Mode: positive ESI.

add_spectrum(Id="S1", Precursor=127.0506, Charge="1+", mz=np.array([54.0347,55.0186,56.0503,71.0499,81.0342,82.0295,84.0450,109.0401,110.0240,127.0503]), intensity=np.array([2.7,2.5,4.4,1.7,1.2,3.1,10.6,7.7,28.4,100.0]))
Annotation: [M+H]+, C5H6N2O2, c1nc(O)nc(O)c1C, Thymine [level 2]. Compound class: Organoheterocyclic compounds > Diazines. RT 4.3 min.
Fragment ions: 54.0347 = C3H4N+ (loss of C2H3NO2); 56.0503 = C3H6N+ (loss of C2HNO2); 82.0295 = C4H4NO+ (loss of CH3NO); 84.0450 = C4H6NO+ (loss of HNCO); 109.0401 = C5H5N2O+ (loss of H2O); 110.0240 = C5H4NO2+ (loss of NH3); 127.0503 = C5H7N2O2+ (precursor)

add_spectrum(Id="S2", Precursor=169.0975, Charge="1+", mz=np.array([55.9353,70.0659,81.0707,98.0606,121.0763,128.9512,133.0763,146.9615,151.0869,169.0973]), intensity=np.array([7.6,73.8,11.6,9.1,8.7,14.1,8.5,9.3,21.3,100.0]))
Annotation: The ion is C8H13N2O2+. Confidence 0.93. RT 4.3 min.
Ranked candidates for C8H12N2O2 [M+H]+: Cyclo(-Ala-Pro), CC1N=C(O)C2CCCN2C1=O, p=0.21; 2-[5-(2-hydroxyethyl)pyrazin-2-yl]ethanol, OCCc1cnc(CCO)cn1, p=0.03; something else, p=0.76
Fragment ions: 70.0659 = C4H8N+ (loss of C4H5NO2); 81.0707 = C6H9+ (loss of C2H4N2O2); 98.0606 = C5H8NO+ (loss of C3H5NO); 121.0763 = C7H9N2+ (loss of CH4O2); 133.0763 = C8H9N2+ (loss of 2 H2O); 151.0869 = C8H11N2O+ (loss of H2O); 169.0973 = C8H13N2O2+ (precursor)

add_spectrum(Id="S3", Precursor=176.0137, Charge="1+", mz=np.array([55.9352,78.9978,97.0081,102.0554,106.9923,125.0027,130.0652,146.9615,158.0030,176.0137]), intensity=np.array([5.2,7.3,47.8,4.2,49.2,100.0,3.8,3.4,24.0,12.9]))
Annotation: Not annotated. RT 4.3 min.

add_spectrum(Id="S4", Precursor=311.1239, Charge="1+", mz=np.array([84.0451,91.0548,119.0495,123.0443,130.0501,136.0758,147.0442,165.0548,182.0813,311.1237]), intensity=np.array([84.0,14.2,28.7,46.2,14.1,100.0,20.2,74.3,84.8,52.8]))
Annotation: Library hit: Glutamyltyrosine; C14H18N2O6; [M+H]+; NC(CCC(O)=NC(Cc1ccc(O)cc1)C(=O)O)C(=O)O. Class: Organic acids and derivatives > Carboxylic acids and derivatives. RT 4.4 min.
Fragment ions: 84.0451 = C4H6NO+; 91.0548 = C7H7+ benzyl/tropylium; 119.0495 = C8H7O+; 123.0443 = C7H7O2+; 130.0501 = C5H8NO3+; 136.0758 = C8H10NO+ tyrosine immonium; 147.0442 = C9H7O2+; 165.0548 = C9H9O3+; 182.0813 = C9H12NO3+; 311.1237 = C14H19N2O6+ (precursor)

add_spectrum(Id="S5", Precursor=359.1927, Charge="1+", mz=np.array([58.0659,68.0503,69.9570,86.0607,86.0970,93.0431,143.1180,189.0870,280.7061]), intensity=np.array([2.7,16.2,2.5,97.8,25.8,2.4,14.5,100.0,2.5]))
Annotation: C15H27N4O6+; most likely C15H26N4O6 as [M+H]+. No structure assigned. Class: Carboxylic acids and derivatives. Confidence 0.99. RT 4.4 min.
Ranked candidates for C15H26N4O6 [M+H]+: CC(C)CC(NC(=O)CN)C(=O)N1CC(O)CC1C(=O)NCC(=O)O (in silico), p=0.10; CCC(C)C(NC(=O)CN)C(=O)N1CC(O)CC1C(=O)NCC(=O)O (in silico), p=0.04; something else, p=0.86
Fragment ions: 68.0503 = C4H6N+; 86.0607 = C4H8NO+; 86.0970 = C5H12N+; 143.1180 = C7H15N2O+; 189.0870 = C7H13N2O4+

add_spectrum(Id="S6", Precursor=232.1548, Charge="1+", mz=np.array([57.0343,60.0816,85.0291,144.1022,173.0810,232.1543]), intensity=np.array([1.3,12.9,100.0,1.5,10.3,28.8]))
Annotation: CAR 4:0, C11H21NO4, [M+H]+; acylcarnitine by its class-specific fragments. RT 4.4 min.
Fragment ions: 60.0816 = C3H10N+; 85.0291 = C4H5O2+; 173.0810 = C8H13O4+ (loss of C3H9N); 232.1543 = C11H22NO4+ (precursor)

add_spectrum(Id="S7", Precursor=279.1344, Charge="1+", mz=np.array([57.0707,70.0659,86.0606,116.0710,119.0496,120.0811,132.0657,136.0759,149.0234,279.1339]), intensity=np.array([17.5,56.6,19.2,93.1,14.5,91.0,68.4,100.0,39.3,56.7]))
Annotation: Level 3: C14H18N2O4 | [M+H]+ | tyrosyl-proline or isomer | NC(Cc1ccc(O)cc1)C(=O)N1CCCC1C(=O)O. Belongs to Organic acids and derivatives > Carboxylic acids and derivatives. RT 4.4 min.
Fragment ions: 70.0659 = C4H8N+; 116.0710 = C5H10NO2+; 119.0496 = C8H7O+; 120.0811 = C8H10N+; 136.0759 = C8H10NO+; 149.0234 = C8H5O3+; 279.1339 = C14H19N2O4+ (precursor)

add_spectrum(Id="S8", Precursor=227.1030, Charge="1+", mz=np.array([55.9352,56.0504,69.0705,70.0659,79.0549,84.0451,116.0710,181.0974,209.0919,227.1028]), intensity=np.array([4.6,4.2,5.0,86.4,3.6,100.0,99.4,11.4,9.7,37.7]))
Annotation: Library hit: PyroGlu-Pro; C10H14N2O4; [M+H]+; O=C1CCC(C(=O)N2CCCC2C(=O)O)N1. Class: Carboxylic acids and derivatives. RT 4.4 min.
Fragment ions: 56.0504 = C3H6N+; 70.0659 = C4H8N+ pyrrolinium (proline/pyrrolidine immonium); 84.0451 = C4H6NO+; 116.0710 = C5H10NO2+; 181.0974 = C9H13N2O2+ (loss of CH2O2); 227.1028 = C10H15N2O4+ (precursor)

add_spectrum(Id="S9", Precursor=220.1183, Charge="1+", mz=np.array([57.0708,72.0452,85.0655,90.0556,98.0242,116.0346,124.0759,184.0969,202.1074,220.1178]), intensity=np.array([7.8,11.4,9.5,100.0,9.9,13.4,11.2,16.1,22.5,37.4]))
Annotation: C9H17NO5, seen as [M+H]+. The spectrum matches pantothenic acid, C(O)(C(=O)NCCC(=O)O)C(C)(C)CO (MSI level 2). (Organooxygen compounds). RT 4.4 min.
Fragment ions: 57.0708 = C4H9+; 72.0452 = C3H6NO+; 85.0655 = C5H9O+; 90.0556 = C3H8NO2+; 98.0242 = C4H4NO2+; 116.0346 = C4H6NO3+; 124.0759 = C7H10NO+ (loss of C2H8O4); 184.0969 = C9H14NO3+ (loss of 2 H2O); 202.1074 = C9H16NO4+ (loss of H2O); 220.1178 = C9H18NO5+ (precursor)

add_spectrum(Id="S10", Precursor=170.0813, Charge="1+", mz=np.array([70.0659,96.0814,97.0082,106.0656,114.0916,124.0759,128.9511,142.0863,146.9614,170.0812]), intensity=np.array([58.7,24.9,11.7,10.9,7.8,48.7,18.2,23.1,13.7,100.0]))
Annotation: Best ion formula, uncertain: C8H12NO3+. Confidence 0.71. RT 4.5 min.
Fragment ions: 70.0659 = C4H8N+; 96.0814 = C6H10N+ (loss of C2H2O3); 106.0656 = C7H8N+ (loss of CH2O2 + H2O); 114.0916 = C6H12NO+ (loss of C2O2); 124.0759 = C7H10NO+ (loss of CH2O2); 142.0863 = C7H12NO2+ (loss of CO); 170.0812 = C8H12NO3+ (precursor)

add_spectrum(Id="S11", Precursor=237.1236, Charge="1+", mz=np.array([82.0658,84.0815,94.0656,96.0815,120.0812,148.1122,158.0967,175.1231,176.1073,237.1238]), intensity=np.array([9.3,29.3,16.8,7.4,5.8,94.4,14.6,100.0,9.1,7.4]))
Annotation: The ion is C12H17N2O3+. Confidence 1.00. RT 4.5 min.
Fragment ions: 82.0658 = C5H8N+; 84.0815 = C5H10N+; 94.0656 = C6H8N+; 96.0815 = C6H10N+; 120.0812 = C8H10N+; 148.1122 = C10H14N+ (loss of C2H3NO3); 158.0967 = C11H12N+ (loss of CH5NO3); 175.1231 = C11H15N2+ (loss of CH2O3); 176.1073 = C11H14NO+ (loss of CH3NO2); 237.1238 = C12H17N2O3+ (precursor)

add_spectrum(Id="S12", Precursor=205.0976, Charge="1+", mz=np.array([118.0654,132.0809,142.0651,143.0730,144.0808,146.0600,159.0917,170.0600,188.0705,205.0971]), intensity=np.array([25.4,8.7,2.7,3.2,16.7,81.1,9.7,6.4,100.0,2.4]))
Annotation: Tryptophan, C11H12N2O2, [M+H]+, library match (level 2). SMILES NC(Cc1c[nH]c2ccccc12)C(=O)O The isomer O=C(O)CNCc1c[nH]c2ccccc12 fits about as well. (Organoheterocyclic compounds > Indoles and derivatives). RT 4.6 min.
Fragment ions: 118.0654 = C8H8N+ (loss of C3H5NO2); 132.0809 = C9H10N+ (loss of C2H3NO2); 142.0651 = C10H8N+ (loss of CH5NO2); 144.0808 = C10H10N+ (loss of CH3NO2); 146.0600 = C9H8NO+ (loss of C2H5NO); 159.0917 = C10H11N2+ (loss of CH2O2); 170.0600 = C11H8NO+ (loss of H2O + NH3); 188.0705 = C11H10NO2+ (loss of NH3); 205.0971 = C11H13N2O2+ (precursor)

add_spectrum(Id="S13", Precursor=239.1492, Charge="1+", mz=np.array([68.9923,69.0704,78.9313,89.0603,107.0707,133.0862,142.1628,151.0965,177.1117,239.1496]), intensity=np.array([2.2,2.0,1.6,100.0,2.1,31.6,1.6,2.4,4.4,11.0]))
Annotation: The ion is C10H23O6+. Class: Organooxygen compounds. Possibly formed in the source. Confidence 1.00. RT 4.6 min.
Fragment ions: 89.0603 = C4H9O2+; 133.0862 = C6H13O3+; 239.1496 = C10H23O6+ (precursor)

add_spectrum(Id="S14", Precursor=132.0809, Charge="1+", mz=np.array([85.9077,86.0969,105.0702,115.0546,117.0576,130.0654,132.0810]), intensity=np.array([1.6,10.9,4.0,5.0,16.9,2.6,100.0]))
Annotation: The ion is C9H10N+. Class: Indoles and derivatives. Confidence 1.00. RT 4.6 min.
Fragment ions: 105.0702 = C8H9+ (loss of HCN); 115.0546 = C9H7+ (loss of NH3); 117.0576 = C8H7N+•; 132.0810 = C9H10N+ (precursor)

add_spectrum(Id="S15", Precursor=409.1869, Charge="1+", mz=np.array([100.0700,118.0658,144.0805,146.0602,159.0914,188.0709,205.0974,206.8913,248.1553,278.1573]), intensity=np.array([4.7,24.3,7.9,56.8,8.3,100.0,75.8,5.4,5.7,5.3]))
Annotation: The ion is C22H25N4O4+. Class: Indoles and derivatives. Confidence 0.99. RT 4.6 min.
Fragment ions: 118.0658 = C8H8N+; 144.0805 = C10H10N+; 146.0602 = C9H8NO+; 159.0914 = C10H11N2+; 188.0709 = C11H10NO2+; 205.0974 = C11H13N2O2+

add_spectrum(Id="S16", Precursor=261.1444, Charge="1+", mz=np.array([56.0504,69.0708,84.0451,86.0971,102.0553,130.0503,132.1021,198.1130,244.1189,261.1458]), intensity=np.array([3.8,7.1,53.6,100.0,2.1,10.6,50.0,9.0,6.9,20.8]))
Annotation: C11H20N2O5, seen as [M+H]+. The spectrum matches gamma-Glutamylleucine, CC(C)CC(NC(=O)CCC(N)C(=O)O)C(=O)O (MSI level 2). Isomers are not excluded. Belongs to Organic acids and derivatives > Carboxylic acids and derivatives. RT 4.6 min.
Fragment ions: 56.0504 = C3H6N+; 84.0451 = C4H6NO+; 86.0971 = C5H12N+; 102.0553 = C4H8NO2+; 130.0503 = C5H8NO3+; 132.1021 = C6H14NO2+; 198.1130 = C10H16NO3+ (loss of CH5NO2); 244.1189 = C11H18NO5+ (loss of NH3); 261.1458 = C11H21N2O5+ (precursor)

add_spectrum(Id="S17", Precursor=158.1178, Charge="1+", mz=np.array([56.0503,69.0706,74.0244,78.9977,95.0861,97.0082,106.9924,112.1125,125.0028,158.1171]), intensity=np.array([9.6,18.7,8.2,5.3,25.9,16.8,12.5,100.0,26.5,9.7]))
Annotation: The ion is C8H16NO2+. Class: Carboxylic acids and derivatives. Confidence 0.99. RT 4.7 min.
Ranked candidates for C8H15NO2 [M+H]+: 2-aminooct-5-enoic acid, CCC=CCCC(N)C(=O)O, p=0.28; 5-propylpyrrolidine-2-carboxylic acid, CCCC1CCC(C(=O)O)N1, p=0.04; something else, p=0.68
Fragment ions: 56.0503 = C3H6N+; 69.0706 = C5H9+ (loss of C3H7NO2); 74.0244 = C2H4NO2+ (loss of C6H12); 95.0861 = C7H11+ (loss of CH5NO2); 112.1125 = C7H14N+ (loss of CH2O2); 158.1171 = C8H16NO2+ (precursor)

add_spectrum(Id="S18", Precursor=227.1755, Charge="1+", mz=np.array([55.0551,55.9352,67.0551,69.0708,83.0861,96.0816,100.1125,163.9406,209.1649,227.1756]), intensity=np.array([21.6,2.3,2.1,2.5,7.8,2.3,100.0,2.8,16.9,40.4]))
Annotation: The ion is C12H23N2O2+. Confidence 1.00. RT 4.7 min.
Fragment ions: 55.0551 = C4H7+; 83.0861 = C6H11+; 100.1125 = C6H14N+; 209.1649 = C12H21N2O+ (loss of H2O); 227.1756 = C12H23N2O2+ (precursor)

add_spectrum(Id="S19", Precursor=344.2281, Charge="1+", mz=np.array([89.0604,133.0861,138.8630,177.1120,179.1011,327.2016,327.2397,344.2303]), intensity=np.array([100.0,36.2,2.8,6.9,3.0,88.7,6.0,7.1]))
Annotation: C14H30O8, seen as [M+NH4]+; assigned to heptaethylene glycol, OCCOCCOCCOCCOCCOCCOCCO. Class: Organooxygen compounds. Confidence 0.94. RT 4.8 min.
Ranked candidates for C14H30O8 [M+NH4]+: heptaethylene glycol, OCCOCCOCCOCCOCCOCCOCCO, p=0.94; something else, p=0.06
Fragment ions: 89.0604 = C4H9O2+; 133.0861 = C6H13O3+; 177.1120 = C8H17O4+; 327.2016 = C14H31O8+ (loss of NH3); 344.2303 = C14H34NO8+ (precursor)

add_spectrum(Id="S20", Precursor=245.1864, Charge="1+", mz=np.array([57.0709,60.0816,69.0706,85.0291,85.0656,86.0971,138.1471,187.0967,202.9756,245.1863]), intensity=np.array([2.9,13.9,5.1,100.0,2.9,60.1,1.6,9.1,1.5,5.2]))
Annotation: The ion is C12H25N2O3+. Confidence 0.99. RT 4.8 min.
Fragment ions: 60.0816 = C3H10N+; 69.0706 = C5H9+; 85.0291 = C4H5O2+; 86.0971 = C5H12N+; 245.1863 = C12H25N2O3+ (precursor)

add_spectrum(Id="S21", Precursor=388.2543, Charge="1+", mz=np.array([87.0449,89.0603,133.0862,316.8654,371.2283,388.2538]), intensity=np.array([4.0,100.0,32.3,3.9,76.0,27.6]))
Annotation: C16H34O9, seen as [M+NH4]+; assigned to Octaethylene glycol, OCCOCCOCCOCCOCCOCCOCCOCCO. Class: Organooxygen compounds. Confidence 0.91. RT 4.8 min.
Ranked candidates for C16H34O9 [M+NH4]+: Octaethylene glycol, OCCOCCOCCOCCOCCOCCOCCOCCO, p=0.91; something else, p=0.09
Fragment ions: 89.0603 = C4H9O2+; 133.0862 = C6H13O3+; 371.2283 = C16H35O9+ (loss of NH3); 388.2538 = C16H38NO9+ (precursor)

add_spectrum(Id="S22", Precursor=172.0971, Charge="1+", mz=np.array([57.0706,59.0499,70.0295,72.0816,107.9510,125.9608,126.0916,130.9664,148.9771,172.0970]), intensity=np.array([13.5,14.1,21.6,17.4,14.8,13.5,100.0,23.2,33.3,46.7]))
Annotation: The ion is C8H14NO3+. Confidence 1.00. RT 4.9 min.
Fragment ions: 57.0706 = C4H9+; 59.0499 = C3H7O+; 70.0295 = C3H4NO+; 72.0816 = C4H10N+; 126.0916 = C7H12NO+ (loss of CH2O2); 172.0970 = C8H14NO3+ (precursor)

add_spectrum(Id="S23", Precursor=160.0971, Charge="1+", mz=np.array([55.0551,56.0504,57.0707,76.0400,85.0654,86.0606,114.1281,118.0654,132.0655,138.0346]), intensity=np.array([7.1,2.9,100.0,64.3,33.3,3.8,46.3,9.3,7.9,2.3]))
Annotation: C7H14NO3+; most likely C7H13NO3 as [M+H]+. No structure assigned. Class: Carboxylic acids and derivatives. Confidence 0.99. RT 4.9 min.
Ranked candidates for C7H13NO3 [M+H]+: Gly-C5:0, CCCCC(=O)NCC(=O)O, p=0.11; something else, p=0.89
Fragment ions: 55.0551 = C4H7+; 57.0707 = C4H9+; 76.0400 = C2H6NO2+ (loss of C5H8O); 85.0654 = C5H9O+ (loss of C2H5NO2); 132.0655 = C5H10NO3+ (loss of C2H4)

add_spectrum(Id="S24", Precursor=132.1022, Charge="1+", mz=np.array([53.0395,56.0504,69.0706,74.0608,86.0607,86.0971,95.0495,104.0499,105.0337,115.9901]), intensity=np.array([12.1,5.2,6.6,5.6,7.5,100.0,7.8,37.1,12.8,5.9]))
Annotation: C6H14NO2+; most likely C6H13NO2 as [M+H]+. No structure assigned. Class: Carboxylic acids and derivatives. Confidence 0.94. RT 4.9 min.
Ranked candidates for C6H13NO2 [M+H]+: Leucine, CC(C)CC(N)C(=O)O, p=0.09; Isoleucine, CCC(C)C(N)C(=O)O, p=0.05; Norleucine, CCCCC(N)C(=O)O, p=0.04; something else, p=0.82
Fragment ions: 53.0395 = C4H5+ (loss of C2H9NO2); 56.0504 = C3H6N+ (loss of C3H8O2); 69.0706 = C5H9+ (loss of CH5NO2); 74.0608 = C3H8NO+ (loss of C3H6O); 86.0607 = C4H8NO+ (loss of C2H6O); 86.0971 = C5H12N+ (loss of CH2O2)

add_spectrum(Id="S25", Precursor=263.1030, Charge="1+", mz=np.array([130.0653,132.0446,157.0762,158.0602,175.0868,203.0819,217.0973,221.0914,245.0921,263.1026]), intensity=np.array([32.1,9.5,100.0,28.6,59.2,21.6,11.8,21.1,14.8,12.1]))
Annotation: C13H15N2O4+; most likely C13H14N2O4 as [M+H]+. No structure assigned. Class: Indoles and derivatives. Confidence 0.99. RT 4.9 min.
Ranked candidates for C13H14N2O4 [M+H]+: CC(=O)N1C(C(=O)O)CC2(O)c3ccccc3NC12, p=0.40; 2-acetamido-3-(2-oxo-1,3-dihydroindol-3-yl)propanoic acid, CC(=O)NC(CC1C(=O)Nc2ccccc21)C(=O)O, p=0.16; something else, p=0.44
Fragment ions: 130.0653 = C9H8N+; 132.0446 = C8H6NO+; 157.0762 = C10H9N2+; 158.0602 = C10H8NO+; 175.0868 = C10H11N2O+ (loss of C3H4O3); 203.0819 = C11H11N2O2+ (loss of C2H4O2); 217.0973 = C12H13N2O2+ (loss of CH2O2); 245.0921 = C13H13N2O3+ (loss of H2O); 263.1026 = C13H15N2O4+ (precursor)

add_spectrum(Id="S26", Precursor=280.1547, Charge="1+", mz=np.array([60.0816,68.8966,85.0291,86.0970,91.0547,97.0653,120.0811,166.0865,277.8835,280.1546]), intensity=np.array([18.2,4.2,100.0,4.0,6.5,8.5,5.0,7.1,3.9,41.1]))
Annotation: The ion is C15H22NO4+. Class: Fatty Acyls. Confidence 1.00. RT 4.9 min.
Fragment ions: 60.0816 = C3H10N+; 85.0291 = C4H5O2+; 91.0547 = C7H7+; 97.0653 = C6H9O+; 120.0811 = C8H10N+; 166.0865 = C9H12NO2+; 280.1546 = C15H22NO4+ (precursor)

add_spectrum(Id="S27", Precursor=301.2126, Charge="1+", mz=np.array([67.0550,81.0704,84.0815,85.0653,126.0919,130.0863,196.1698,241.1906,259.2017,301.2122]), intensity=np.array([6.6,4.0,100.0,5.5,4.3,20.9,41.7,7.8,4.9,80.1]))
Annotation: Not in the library, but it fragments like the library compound (CCCCCCNCCCCC(NC(C)=O)C(=O)O) offset by +27.9949 = +CO. That gives C15H28N2O4 ([M+H]+). Treat the relationship as a lead only. RT 5.0 min.
Fragment ions: 67.0550 = C5H7+; 81.0704 = C6H9+; 84.0815 = C5H10N+; 85.0653 = C5H9O+; 126.0919 = C7H12NO+; 130.0863 = C6H12NO2+; 196.1698 = C12H22NO+; 259.2017 = C13H27N2O3+ (loss of C2H2O); 301.2122 = C15H29N2O4+ (precursor)

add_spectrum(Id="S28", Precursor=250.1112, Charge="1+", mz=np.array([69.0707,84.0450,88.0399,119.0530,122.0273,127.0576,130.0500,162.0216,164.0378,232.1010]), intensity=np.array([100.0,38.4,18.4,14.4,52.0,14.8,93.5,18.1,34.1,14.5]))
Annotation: C10H20NO4S+; most likely C10H19NO4S as [M+H]+. No structure assigned. Class: Carboxylic acids and derivatives. Confidence 1.00. RT 5.0 min.
Ranked candidates for C10H19NO4S [M+H]+: CCCC(O)CSCC(NC(C)=O)C(=O)O (in silico), p=0.15; CC(=O)NC(CSCCC(C)(C)O)C(=O)O, p=0.04; something else, p=0.81
Fragment ions: 69.0707 = C5H9+; 84.0450 = C4H6NO+; 88.0399 = C3H6NO2+; 119.0530 = C5H11OS+; 122.0273 = C3H8NO2S+; 127.0576 = C7H11S+; 130.0500 = C5H8NO3+; 164.0378 = C5H10NO3S+ (loss of C5H10O); 232.1010 = C10H18NO3S+ (loss of H2O)

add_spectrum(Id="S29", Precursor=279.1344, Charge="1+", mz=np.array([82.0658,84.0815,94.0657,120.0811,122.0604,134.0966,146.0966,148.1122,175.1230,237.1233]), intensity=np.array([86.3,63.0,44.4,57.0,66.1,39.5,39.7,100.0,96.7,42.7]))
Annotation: Best ion formula, uncertain: C14H19N2O4+. Confidence 0.52. RT 5.0 min.
Fragment ions: 82.0658 = C5H8N+; 84.0815 = C5H10N+; 94.0657 = C6H8N+; 120.0811 = C8H10N+; 122.0604 = C7H8NO+; 134.0966 = C9H12N+; 146.0966 = C10H12N+; 148.1122 = C10H14N+; 175.1230 = C11H15N2+

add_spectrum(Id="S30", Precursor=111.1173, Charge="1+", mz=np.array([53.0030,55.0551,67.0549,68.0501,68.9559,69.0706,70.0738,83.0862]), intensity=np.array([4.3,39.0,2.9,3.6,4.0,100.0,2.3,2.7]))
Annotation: The ion is C8H15+. Confidence 1.00. RT 5.1 min.
Fragment ions: 55.0551 = C4H7+ (loss of C4H8); 69.0706 = C5H9+ (loss of C3H6)

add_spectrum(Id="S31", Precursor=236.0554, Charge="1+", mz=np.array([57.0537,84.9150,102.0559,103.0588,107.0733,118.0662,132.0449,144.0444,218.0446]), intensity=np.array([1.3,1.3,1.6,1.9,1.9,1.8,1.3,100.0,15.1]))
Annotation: C11H10NO5+; most likely C11H9NO5 as [M+H]+. No structure assigned. Confidence 0.73. RT 5.1 min.
Fragment ions: 144.0444 = C9H6NO+ (loss of C2H4O4)

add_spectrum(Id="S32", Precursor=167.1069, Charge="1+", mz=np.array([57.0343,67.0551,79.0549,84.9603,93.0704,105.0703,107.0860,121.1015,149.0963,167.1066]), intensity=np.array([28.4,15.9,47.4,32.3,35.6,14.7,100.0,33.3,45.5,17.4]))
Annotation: The ion is C10H15O2+. Confidence 1.00. RT 5.1 min.
Fragment ions: 57.0343 = C3H5O+; 67.0551 = C5H7+; 79.0549 = C6H7+ (loss of C4H8O2); 93.0704 = C7H9+ (loss of C3H6O2); 105.0703 = C8H9+ (loss of C2H6O2); 107.0860 = C8H11+ (loss of C2H4O2); 121.1015 = C9H13+ (loss of CH2O2); 149.0963 = C10H13O+ (loss of H2O); 167.1066 = C10H15O2+ (precursor)

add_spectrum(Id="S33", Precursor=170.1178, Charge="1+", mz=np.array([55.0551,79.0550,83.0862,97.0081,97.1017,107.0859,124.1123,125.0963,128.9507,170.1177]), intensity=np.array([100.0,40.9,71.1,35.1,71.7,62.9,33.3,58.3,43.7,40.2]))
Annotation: The ion is C9H16NO2+. Confidence 0.99. RT 5.1 min.
Fragment ions: 55.0551 = C4H7+; 79.0550 = C6H7+ (loss of C3H9NO2); 83.0862 = C6H11+ (loss of C3H5NO2); 97.1017 = C7H13+ (loss of C2H3NO2); 107.0859 = C8H11+ (loss of CH5NO2); 124.1123 = C8H14N+ (loss of CH2O2); 125.0963 = C8H13O+ (loss of CH3NO); 170.1177 = C9H16NO2+ (precursor)

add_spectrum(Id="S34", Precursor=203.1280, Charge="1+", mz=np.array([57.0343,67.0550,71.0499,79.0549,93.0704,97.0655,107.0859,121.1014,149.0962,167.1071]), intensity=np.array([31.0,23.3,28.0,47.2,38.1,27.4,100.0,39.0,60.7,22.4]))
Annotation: C10H19O4+; most likely C10H18O4 as [M+H]+. No structure assigned. Confidence 0.94. RT 5.1 min.
Fragment ions: 57.0343 = C3H5O+; 67.0550 = C5H7+; 71.0499 = C4H7O+; 79.0549 = C6H7+; 93.0704 = C7H9+; 97.0655 = C6H9O+; 107.0859 = C8H11+ (loss of C2H8O4); 121.1014 = C9H13+ (loss of CH6O4); 149.0962 = C10H13O+ (loss of 3 H2O); 167.1071 = C10H15O2+ (loss of 2 H2O)

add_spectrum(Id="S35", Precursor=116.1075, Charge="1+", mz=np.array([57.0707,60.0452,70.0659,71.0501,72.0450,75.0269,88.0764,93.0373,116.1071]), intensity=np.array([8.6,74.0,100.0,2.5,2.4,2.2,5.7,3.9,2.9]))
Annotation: The ion is C6H14NO+. Confidence 1.00. RT 5.1 min.
Fragment ions: 57.0707 = C4H9+ (loss of C2H5NO); 60.0452 = C2H6NO+ (loss of C4H8); 70.0659 = C4H8N+ (loss of C2H6O); 88.0764 = C4H10NO+ (loss of C2H4); 116.1071 = C6H14NO+ (precursor)

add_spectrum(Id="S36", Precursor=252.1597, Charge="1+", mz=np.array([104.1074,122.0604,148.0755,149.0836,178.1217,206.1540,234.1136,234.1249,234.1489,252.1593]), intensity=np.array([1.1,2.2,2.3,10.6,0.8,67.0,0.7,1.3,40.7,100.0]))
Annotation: C14H22NO3+; most likely C14H21NO3 as [M+H]+. No structure assigned. Confidence 0.93. RT 5.1 min.
Ranked candidates for C14H21NO3 [M+H]+: CC(C)CC(NCCc1ccc(O)cc1)C(=O)O, p=0.10; 8-(5-hydroxy-6-methyl-2-pyridinyl)octanoic acid, Cc1nc(CCCCCCCC(=O)O)ccc1O, p=0.06; 2-[(2-hydroxy-2-phenylethyl)amino]-4-methylpentanoic acid, CC(C)CC(NCC(O)c1ccccc1)C(=O)O, p=0.05; something else, p=0.79
Fragment ions: 149.0836 = C9H11NO+•; 206.1540 = C13H20NO+ (loss of CH2O2); 234.1489 = C14H20NO2+ (loss of H2O); 252.1593 = C14H22NO3+ (precursor)

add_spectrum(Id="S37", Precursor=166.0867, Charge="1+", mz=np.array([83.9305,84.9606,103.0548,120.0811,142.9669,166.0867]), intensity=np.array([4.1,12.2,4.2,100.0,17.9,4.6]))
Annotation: The ion is C9H12NO2+. Confidence 1.00. RT 5.2 min.
Ranked candidates for C9H8O2 [M+NH4]+: Cinnamic acid, O=C(O)C=Cc1ccccc1, p=0.30; something else, p=0.70
Fragment ions: 103.0548 = C8H7+ (loss of CH5NO2); 120.0811 = C8H10N+ (loss of CH2O2); 166.0867 = C9H12NO2+ (precursor)

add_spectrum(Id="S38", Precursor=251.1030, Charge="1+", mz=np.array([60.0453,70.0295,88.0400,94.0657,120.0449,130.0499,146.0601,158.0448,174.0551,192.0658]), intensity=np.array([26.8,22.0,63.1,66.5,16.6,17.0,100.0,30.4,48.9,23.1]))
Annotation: [M+H]+ of C12H14N2O4; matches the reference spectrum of CC(=O)NC(CC(=O)c1ccccc1N)C(=O)O. RT 5.2 min.
Fragment ions: 60.0453 = C2H6NO+; 70.0295 = C3H4NO+; 88.0400 = C3H6NO2+; 94.0657 = C6H8N+; 120.0449 = C7H6NO+; 130.0499 = C5H8NO3+; 146.0601 = C9H8NO+; 158.0448 = C6H8NO4+ (loss of C6H7N); 174.0551 = C10H8NO2+ (loss of C2H7NO2); 192.0658 = C10H10NO3+ (loss of C2H5NO)

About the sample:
Sample origin: Mus musculus domesticus
Acquired on: Q Exactive
Material: serum
Title: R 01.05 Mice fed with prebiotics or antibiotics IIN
